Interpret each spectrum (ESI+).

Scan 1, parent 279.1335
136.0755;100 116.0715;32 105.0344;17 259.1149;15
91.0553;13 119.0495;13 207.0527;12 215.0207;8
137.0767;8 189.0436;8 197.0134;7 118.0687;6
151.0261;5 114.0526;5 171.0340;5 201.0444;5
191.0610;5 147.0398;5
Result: Likely formula C14H18N2O4 ([M+H]+, ion C14H19N2O4+). Class: Carboxylic acids and derivatives. Estimated probability 0.92. RT = 42 s.
Assigned peaks: 91.0553 C7H7+ loss of C7H12N2O4 | 105.0344 C7H5O+ loss of C7H14N2O3 | 116.0715 C5H10NO2+ loss of C9H9NO2 | 119.0495 C8H7O+ loss of C6H12N2O3 | 136.0755 C8H10NO+ loss of C6H9NO3 | 147.0398 C4H7N2O4+ loss of C10H12 | 191.0610 C13H7N2+ loss of CH12O4

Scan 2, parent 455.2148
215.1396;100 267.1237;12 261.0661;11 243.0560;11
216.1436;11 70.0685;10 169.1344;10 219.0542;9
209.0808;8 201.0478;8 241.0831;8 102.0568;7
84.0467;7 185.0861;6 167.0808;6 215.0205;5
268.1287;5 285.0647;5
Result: Likely formula C20H30N4O8 ([M+H]+, ion C20H31N4O8+). Class: Polypeptides. Estimated probability 0.93. RT = 142 s.
Possible structures for C20H30N4O8 [M+H]+ (probability): CC(C)C(NC(=O)C1CCCN1C(=O)C(CCC(=O)O)NC(=O)C1CCC(=O)N1)C(=O)O (in silico): 22% | something else: 78%
Assigned peaks: 84.0467 C4H6NO+ | 102.0568 C4H8NO2+ | 167.0808 C8H11N2O2+ | 169.1344 C9H17N2O+ | 215.1396 C10H19N2O3+ | 241.0831 C10H13N2O5+ | 267.1237 C14H19O5+ loss of C6H12N4O3 | 285.0647 C12H13O8+ loss of C8H18N4

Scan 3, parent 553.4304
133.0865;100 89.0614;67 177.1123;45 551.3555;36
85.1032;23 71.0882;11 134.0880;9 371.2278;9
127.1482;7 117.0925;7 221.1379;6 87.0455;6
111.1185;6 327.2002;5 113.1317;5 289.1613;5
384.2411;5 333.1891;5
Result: Likely formula C29H60O9 ([M+H]+, ion C29H61O9+). Class: Organooxygen compounds. Estimated probability 0.94. RT = 437 s.
Possible structures for C29H60O9 [M+H]+ (probability): CCCCCCCCCCCCCOCCOCCOCCOCCOCCOCCOCCOCCO: 24% | something else: 76%
Assigned peaks: 85.1032 C6H13+ | 87.0455 C4H7O2+ | 89.0614 C4H9O2+ | 111.1185 C8H15+ | 113.1317 C8H17+ | 117.0925 C6H13O2+ | 127.1482 C9H19+ | 133.0865 C6H13O3+ | 177.1123 C8H17O4+ | 221.1379 C10H21O5+ | 327.2002 C14H31O8+ | 371.2278 C16H35O9+ loss of C13H26

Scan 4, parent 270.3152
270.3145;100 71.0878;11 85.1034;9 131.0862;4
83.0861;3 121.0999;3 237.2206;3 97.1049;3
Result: Composition C18H40N+; not identified further. Class: Organonitrogen compounds. Estimated probability 1.00. RT = 466 s.
Assigned peaks: 71.0878 C5H11+ loss of C13H29N | 83.0861 C6H11+ loss of C12H29N | 85.1034 C6H13+ loss of C12H27N | 270.3145 precursor

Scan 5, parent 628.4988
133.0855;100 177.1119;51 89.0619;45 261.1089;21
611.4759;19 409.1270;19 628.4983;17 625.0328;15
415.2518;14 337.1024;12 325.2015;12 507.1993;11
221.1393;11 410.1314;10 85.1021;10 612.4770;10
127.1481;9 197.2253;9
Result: Likely formula C32H66O10 ([M+NH4]+, ion C32H70NO10+). Class: Organooxygen compounds. Estimated probability 0.94. RT = 470 s.
Possible structures for C32H66O10 [M+NH4]+ (probability): CCCCCCCCCCCCCCOCCOCCOCCOCCOCCOCCOCCOCCOCCO: 49% | something else: 51%
Assigned peaks: 85.1021 C6H13+ | 89.0619 C4H9O2+ | 127.1481 C9H19+ | 133.0855 C6H13O3+ | 177.1119 C8H17O4+ | 197.2253 C14H29+ | 221.1393 C10H21O5+ | 325.2015 C18H29O5+ | 415.2518 C18H39O10+ | 611.4759 C32H67O10+ loss of NH3 | 612.4770 C31H66NO10+ loss of CH4 | 628.4983 precursor

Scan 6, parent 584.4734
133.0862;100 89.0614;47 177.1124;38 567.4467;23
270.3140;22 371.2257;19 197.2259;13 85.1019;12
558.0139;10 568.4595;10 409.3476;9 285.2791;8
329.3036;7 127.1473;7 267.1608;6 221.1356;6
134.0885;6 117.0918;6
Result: Composition C30H66NO9+; not identified further. Class: Organooxygen compounds. Estimated probability 1.00. RT = 471 s.
Assigned peaks: 85.1019 C6H13+ | 89.0614 C4H9O2+ | 117.0918 C6H13O2+ | 127.1473 C9H19+ | 133.0862 C6H13O3+ | 177.1124 C8H17O4+ | 197.2259 C14H29+ | 221.1356 C17H17+ | 267.1608 C15H23O4+ | 270.3140 C18H40N+ | 285.2791 C18H37O2+ | 371.2257 C16H35O9+ | 567.4467 C30H63O9+ loss of NH3

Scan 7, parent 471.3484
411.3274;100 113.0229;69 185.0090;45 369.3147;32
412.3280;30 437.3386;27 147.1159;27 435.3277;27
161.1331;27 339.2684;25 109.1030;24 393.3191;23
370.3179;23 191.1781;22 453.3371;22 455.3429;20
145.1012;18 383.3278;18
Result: Composition C30H47O4+; not identified further. Estimated probability 0.94. RT = 483 s.
Assigned peaks: 109.1030 C8H13+ | 113.0229 C5H5O3+ | 145.1012 C11H13+ | 147.1159 C11H15+ | 161.1331 C12H17+ | 339.2684 C24H35O+ loss of C6H12O3 | 369.3147 C26H41O+ loss of C4H6O3 | 393.3191 C28H41O+ loss of C2H6O3 | 411.3274 C28H43O2+ loss of C2H4O2 | 435.3277 C30H43O2+ loss of 2 H2O | 453.3371 C30H45O3+ loss of H2O

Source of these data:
Organism or sample type: Homo sapiens
MS platform: maXis
Preparation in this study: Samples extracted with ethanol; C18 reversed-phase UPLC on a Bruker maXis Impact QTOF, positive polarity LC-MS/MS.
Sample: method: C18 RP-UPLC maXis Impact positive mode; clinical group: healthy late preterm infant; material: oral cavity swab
